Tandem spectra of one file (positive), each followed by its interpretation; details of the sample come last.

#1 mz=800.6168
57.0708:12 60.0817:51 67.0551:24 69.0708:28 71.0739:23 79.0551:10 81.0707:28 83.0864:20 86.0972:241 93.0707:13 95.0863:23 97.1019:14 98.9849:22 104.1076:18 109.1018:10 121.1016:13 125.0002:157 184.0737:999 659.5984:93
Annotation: Ion formula C45H87NO8P+; adduct and structure open. Likely class: Glycerophospholipids. RT 7.3 min. Energy setting: 40.
Peaks:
184.0737: C5H15NO4P+
125.0002: C2H6O4P+
86.0972: C5H12N+
60.0817: C3H10N+

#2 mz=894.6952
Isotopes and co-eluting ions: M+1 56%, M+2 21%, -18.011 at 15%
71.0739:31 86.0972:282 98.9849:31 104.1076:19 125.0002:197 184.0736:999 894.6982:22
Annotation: phosphatidylcholine; PC 44:4; C52H96NO8P; [M+H]+. RT 7.2 min. Energy setting: 40.
Peaks:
894.6982: C52H97NO8P+ precursor
184.0736: C5H15NO4P+
125.0002: C2H6O4P+
86.0972: C5H12N+

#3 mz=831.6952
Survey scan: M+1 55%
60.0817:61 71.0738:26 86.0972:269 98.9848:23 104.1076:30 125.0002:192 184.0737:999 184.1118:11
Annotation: Ion formula C47H96N2O7P+; adduct and structure open. Another ion of the same compound would help confirm this. RT 7.3 min. Energy setting: 40.
Peaks:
184.0737: C5H15NO4P+
125.0002: C2H6O4P+
86.0972: C5H12N+
60.0817: C3H10N+

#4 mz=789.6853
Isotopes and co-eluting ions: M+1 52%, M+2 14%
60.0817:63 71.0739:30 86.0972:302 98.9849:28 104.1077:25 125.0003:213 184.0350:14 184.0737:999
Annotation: [M+H]+ of SM 40:0;O2, C45H93N2O6P (rule-based lipid annotation). RT 7.1 min. Energy setting: 40.
Peaks:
184.0737: C5H15NO4P+
125.0003: C2H6O4P+
86.0972: C5H12N+
60.0817: C3H10N+

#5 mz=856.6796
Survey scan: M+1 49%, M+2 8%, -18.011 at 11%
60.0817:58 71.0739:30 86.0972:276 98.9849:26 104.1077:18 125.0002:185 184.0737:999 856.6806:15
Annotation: Ion formula C49H95NO8P+; adduct and structure open. Likely class: Glycerophospholipids. RT 7.3 min. Energy setting: 40.
Peaks:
856.6806: C49H95NO8P+ precursor
184.0737: C5H15NO4P+
125.0002: C2H6O4P+
86.0972: C5H12N+
60.0817: C3H10N+

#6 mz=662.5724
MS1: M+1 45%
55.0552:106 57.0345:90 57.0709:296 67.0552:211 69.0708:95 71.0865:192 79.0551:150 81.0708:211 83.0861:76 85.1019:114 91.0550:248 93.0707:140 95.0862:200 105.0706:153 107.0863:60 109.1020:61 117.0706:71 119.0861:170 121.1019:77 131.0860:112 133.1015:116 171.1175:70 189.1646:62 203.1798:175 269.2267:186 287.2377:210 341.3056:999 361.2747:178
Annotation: Lipid: DG 18:0_20:4 (C41H72O5, [M+NH4]+). Double-bond positions are not determined. RT 7.1 min. Energy setting: 40.
Peaks:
203.1798: C15H23+
189.1646: C14H21+
171.1175: C13H15+
133.1015: C10H13+
131.0860: C10H11+
121.1019: C9H13+
119.0861: C9H11+
117.0706: C9H9+
109.1020: C8H13+
107.0863: C8H11+
105.0706: C8H9+
95.0862: C7H11+
93.0707: C7H9+
91.0550: C7H7+
85.1019: C6H13+
83.0861: C6H11+
81.0708: C6H9+
79.0551: C6H7+
71.0865: C5H11+
69.0708: C5H9+
67.0552: C5H7+
57.0709: C4H9+
57.0345: C3H5O+
55.0552: C4H7+

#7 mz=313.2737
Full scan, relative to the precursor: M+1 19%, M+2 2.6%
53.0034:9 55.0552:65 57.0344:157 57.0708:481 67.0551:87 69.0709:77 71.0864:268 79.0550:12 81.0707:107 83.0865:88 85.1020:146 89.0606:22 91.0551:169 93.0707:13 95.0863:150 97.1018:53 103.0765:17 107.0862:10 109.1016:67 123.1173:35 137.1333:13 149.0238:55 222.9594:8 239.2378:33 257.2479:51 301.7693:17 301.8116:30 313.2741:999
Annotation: Ion formula C19H37O3+; adduct and structure open. Likely class: Glycerolipids. Possibly formed in the source. RT 7.1 min. Energy setting: 40.
Peaks:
313.2741: C19H37O3+ precursor
239.2378: C16H31O+
123.1173: C9H15+
109.1016: C8H13+
97.1018: C7H13+
95.0863: C7H11+
91.0551: C7H7+
85.1020: C6H13+
83.0865: C6H11+
81.0707: C6H9+
71.0864: C5H11+
69.0709: C5H9+
67.0551: C5H7+
57.0708: C4H9+
57.0344: C3H5O+
55.0552: C4H7+

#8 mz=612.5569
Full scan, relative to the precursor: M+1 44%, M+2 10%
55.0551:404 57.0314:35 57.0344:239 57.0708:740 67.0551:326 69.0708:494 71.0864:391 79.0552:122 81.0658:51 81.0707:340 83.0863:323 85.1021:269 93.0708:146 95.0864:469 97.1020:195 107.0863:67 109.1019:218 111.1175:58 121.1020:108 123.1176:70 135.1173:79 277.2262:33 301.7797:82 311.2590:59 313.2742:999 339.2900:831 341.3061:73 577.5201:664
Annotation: Level 3: DG 16:0_18:1 | C37H70O5 | [M+NH4]+. RT 7.0 min. Energy setting: 40.
Peaks:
341.3061: C21H41O3+
135.1173: C10H15+
123.1176: C9H15+
121.1020: C9H13+
111.1175: C8H15+
109.1019: C8H13+
107.0863: C8H11+
97.1020: C7H13+
95.0864: C7H11+
93.0708: C7H9+
85.1021: C6H13+
83.0863: C6H11+
81.0707: C6H9+
79.0552: C6H7+
71.0864: C5H11+
69.0708: C5H9+
67.0551: C5H7+
57.0708: C4H9+
57.0344: C3H5O+
55.0551: C4H7+

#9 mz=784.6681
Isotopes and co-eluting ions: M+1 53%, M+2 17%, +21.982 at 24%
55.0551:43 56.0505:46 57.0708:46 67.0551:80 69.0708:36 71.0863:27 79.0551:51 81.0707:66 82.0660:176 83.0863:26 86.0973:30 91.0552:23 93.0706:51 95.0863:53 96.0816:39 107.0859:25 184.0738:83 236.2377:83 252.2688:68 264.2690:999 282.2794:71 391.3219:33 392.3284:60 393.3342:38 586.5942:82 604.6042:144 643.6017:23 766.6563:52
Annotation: Level 3: HexCer 18:1;O2/22:0 | C46H89NO8 | [M+H]+. RT 7.2 min. Energy setting: 40.
Peaks:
586.5942: C40H76NO+
95.0863: C7H11+
93.0706: C7H9+
82.0660: C5H8N+
81.0707: C6H9+
79.0551: C6H7+
67.0551: C5H7+
57.0708: C4H9+
56.0505: C3H6N+
55.0551: C4H7+

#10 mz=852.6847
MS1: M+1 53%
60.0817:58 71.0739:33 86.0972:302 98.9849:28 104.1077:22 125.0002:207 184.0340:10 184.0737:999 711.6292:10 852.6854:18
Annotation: Lipid: PC O-42:4 (C50H94NO7P, [M+H]+). Only the total of carbons and double bonds is known. RT 7.4 min. Energy setting: 40.
Peaks:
852.6854: C50H95NO7P+ precursor
184.0737: C5H15NO4P+
125.0002: C2H6O4P+
86.0972: C5H12N+
60.0817: C3H10N+

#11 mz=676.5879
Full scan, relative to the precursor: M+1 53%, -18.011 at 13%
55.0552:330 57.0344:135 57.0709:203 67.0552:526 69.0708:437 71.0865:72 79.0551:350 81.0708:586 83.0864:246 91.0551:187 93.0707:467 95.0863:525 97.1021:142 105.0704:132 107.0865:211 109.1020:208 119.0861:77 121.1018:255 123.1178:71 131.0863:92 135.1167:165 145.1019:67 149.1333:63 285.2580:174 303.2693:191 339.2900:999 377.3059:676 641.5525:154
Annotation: Lipid: DG 18:1_21:3 (C42H74O5, [M+NH4]+). RT 7.1 min. Energy setting: 40.
Peaks:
641.5525: C42H73O4+
303.2693: C21H35O+
149.1333: C11H17+
145.1019: C11H13+
135.1167: C10H15+
131.0863: C10H11+
123.1178: C9H15+
121.1018: C9H13+
119.0861: C9H11+
109.1020: C8H13+
107.0865: C8H11+
105.0704: C8H9+
97.1021: C7H13+
95.0863: C7H11+
93.0707: C7H9+
91.0551: C7H7+
83.0864: C6H11+
81.0708: C6H9+
79.0551: C6H7+
71.0865: C5H11+
69.0708: C5H9+
67.0552: C5H7+
57.0709: C4H9+
57.0344: C3H5O+
55.0552: C4H7+

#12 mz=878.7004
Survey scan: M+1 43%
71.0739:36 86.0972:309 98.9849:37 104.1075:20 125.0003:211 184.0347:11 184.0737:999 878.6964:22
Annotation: Level 3: PC O-44:5 | C52H96NO7P | [M+H]+. RT 7.4 min. Energy setting: 40.
Peaks:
878.6964: C52H97NO7P+ precursor
184.0737: C5H15NO4P+
125.0003: C2H6O4P+
86.0972: C5H12N+

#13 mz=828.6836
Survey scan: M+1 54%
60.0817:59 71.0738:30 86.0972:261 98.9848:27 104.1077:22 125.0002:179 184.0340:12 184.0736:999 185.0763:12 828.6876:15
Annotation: Level 3: PC O-40:2 | C48H94NO7P | [M+H]+. Sum composition; the individual chains are not resolved. RT 7.4 min. Energy setting: 40.
Peaks:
828.6876: C48H95NO7P+ precursor
184.0736: C5H15NO4P+
125.0002: C2H6O4P+
86.0972: C5H12N+
60.0817: C3H10N+

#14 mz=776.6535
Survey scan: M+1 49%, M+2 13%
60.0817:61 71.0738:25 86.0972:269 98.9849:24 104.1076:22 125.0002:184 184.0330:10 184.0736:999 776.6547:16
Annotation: Level 3: PC O-36:0 | C44H90NO7P | [M+H]+. RT 7.3 min. Energy setting: 40.
Peaks:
776.6547: C44H91NO7P+ precursor
184.0736: C5H15NO4P+
125.0002: C2H6O4P+
86.0972: C5H12N+
60.0817: C3H10N+

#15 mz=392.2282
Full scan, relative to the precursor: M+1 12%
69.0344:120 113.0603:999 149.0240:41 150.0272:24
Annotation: C18H34NO8+; most likely C18H30O8 as [M+NH4]+. No structure assigned. RT 7.4 min. Energy setting: 40.
Peaks:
149.0240: C8H5O3+
113.0603: C6H9O2+
69.0344: C4H5O+
Structure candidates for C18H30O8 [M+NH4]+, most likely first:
C=C(C)C(=O)OCCOCCOCCOCCOCCOC(=O)C(=C)C: 0.53
not listed: 0.47

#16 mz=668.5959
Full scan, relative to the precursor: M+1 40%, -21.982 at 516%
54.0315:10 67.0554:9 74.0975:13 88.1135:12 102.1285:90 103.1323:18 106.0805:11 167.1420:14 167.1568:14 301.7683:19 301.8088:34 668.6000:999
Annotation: Lipid Cer 42:3;O2 (C42H79NO3, [M+Na]+); chains and positions are not fixed. Another ion of the same compound would help confirm this. RT 7.2 min. Energy setting: 40.
Peaks:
668.6000: C42H79NNaO3+ precursor
167.1420: C9H20NaO+
102.1285: C6H16N+
88.1135: C5H14N+
74.0975: C4H12N+
67.0554: C5H7+
54.0315: CH5NNa+

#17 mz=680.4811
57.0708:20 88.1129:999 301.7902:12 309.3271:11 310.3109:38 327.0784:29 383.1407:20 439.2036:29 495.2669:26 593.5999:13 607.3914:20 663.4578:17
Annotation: Ion formula C42H67NO4P+; adduct and structure open. Another ion of the same compound would help confirm this. RT 7.4 min. Energy setting: 40.

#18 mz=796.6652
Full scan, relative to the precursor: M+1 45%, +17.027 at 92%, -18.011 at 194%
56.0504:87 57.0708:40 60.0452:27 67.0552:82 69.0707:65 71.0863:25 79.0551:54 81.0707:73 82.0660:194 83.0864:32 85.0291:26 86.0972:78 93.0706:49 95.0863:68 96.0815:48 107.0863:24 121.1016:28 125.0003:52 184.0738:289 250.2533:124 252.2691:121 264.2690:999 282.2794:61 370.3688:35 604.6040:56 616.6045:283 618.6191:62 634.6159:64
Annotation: hexosylceramide; HexCer 18:1;O2/23:1; C47H89NO8; [M+H]+. RT 7.3 min. Energy setting: 40.
Peaks:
634.6159: C41H80NO3+
96.0815: C6H10N+
95.0863: C7H11+
93.0706: C7H9+
82.0660: C5H8N+
81.0707: C6H9+
79.0551: C6H7+
69.0707: C5H9+
67.0552: C5H7+
56.0504: C3H6N+

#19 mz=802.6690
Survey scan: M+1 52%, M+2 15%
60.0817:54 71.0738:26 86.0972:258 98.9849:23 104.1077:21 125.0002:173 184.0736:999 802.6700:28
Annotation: ether phosphatidylcholine; PC O-38:1; C46H92NO7P; [M+H]+. RT 7.3 min. Energy setting: 40.
Peaks:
802.6700: C46H93NO7P+ precursor
184.0736: C5H15NO4P+
125.0002: C2H6O4P+
86.0972: C5H12N+
60.0817: C3H10N+

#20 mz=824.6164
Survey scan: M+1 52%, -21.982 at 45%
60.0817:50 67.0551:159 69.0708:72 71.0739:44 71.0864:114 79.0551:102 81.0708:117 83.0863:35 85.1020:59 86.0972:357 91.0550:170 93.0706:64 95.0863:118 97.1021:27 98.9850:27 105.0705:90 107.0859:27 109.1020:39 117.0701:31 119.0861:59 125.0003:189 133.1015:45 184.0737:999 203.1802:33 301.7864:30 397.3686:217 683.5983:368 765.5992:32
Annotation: Ion formula C47H87NO8P+; adduct and structure open. Likely class: Glycerophospholipids. RT 7.2 min. Energy setting: 40.
Peaks:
184.0737: C5H15NO4P+
133.1015: C10H13+
125.0003: C2H6O4P+
119.0861: C9H11+
105.0705: C8H9+
95.0863: C7H11+
93.0706: C7H9+
91.0550: C7H7+
86.0972: C5H12N+
85.1020: C6H13+
81.0708: C6H9+
79.0551: C6H7+
71.0864: C5H11+
69.0708: C5H9+
67.0551: C5H7+
60.0817: C3H10N+

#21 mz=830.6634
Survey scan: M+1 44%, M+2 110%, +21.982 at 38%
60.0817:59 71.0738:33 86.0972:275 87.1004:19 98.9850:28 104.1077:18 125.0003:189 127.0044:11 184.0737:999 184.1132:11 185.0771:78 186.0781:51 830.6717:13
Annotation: Lipid: PC 39:1 (C47H92NO8P, [M+H]+). RT 7.2 min. Energy setting: 40.
Peaks:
830.6717: C47H93NO8P+ precursor
184.0737: C5H15NO4P+
125.0003: C2H6O4P+
86.0972: C5H12N+
60.0817: C3H10N+

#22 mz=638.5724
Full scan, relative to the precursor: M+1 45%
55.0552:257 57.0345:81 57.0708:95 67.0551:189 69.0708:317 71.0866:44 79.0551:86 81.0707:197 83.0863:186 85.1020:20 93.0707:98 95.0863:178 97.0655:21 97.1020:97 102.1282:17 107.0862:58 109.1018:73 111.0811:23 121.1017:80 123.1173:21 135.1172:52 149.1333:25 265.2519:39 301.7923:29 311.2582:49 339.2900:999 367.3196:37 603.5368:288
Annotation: DG 18:1_18:1, C39H72O5, [M+NH4]+; diacylglycerol by its class-specific fragments. Chain lengths come from the fragments; sn-positions and double-bond positions are open. RT 7.1 min. Energy setting: 40.
Peaks:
603.5368: C39H71O4+
135.1172: C10H15+
121.1017: C9H13+
109.1018: C8H13+
107.0862: C8H11+
97.1020: C7H13+
95.0863: C7H11+
93.0707: C7H9+
83.0863: C6H11+
81.0707: C6H9+
79.0551: C6H7+
71.0866: C5H11+
69.0708: C5H9+
67.0551: C5H7+
57.0708: C4H9+
57.0345: C3H5O+
55.0552: C4H7+

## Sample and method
Sample origin: Homo sapiens; Rickettsia parkeri
Instrument: Thermo Q Exactive HF hybrid Orbitrap
Strain: A549
Treatment: Rickettsia parkeri infection
Time: 4 days
Material: A549 cells
Dataset: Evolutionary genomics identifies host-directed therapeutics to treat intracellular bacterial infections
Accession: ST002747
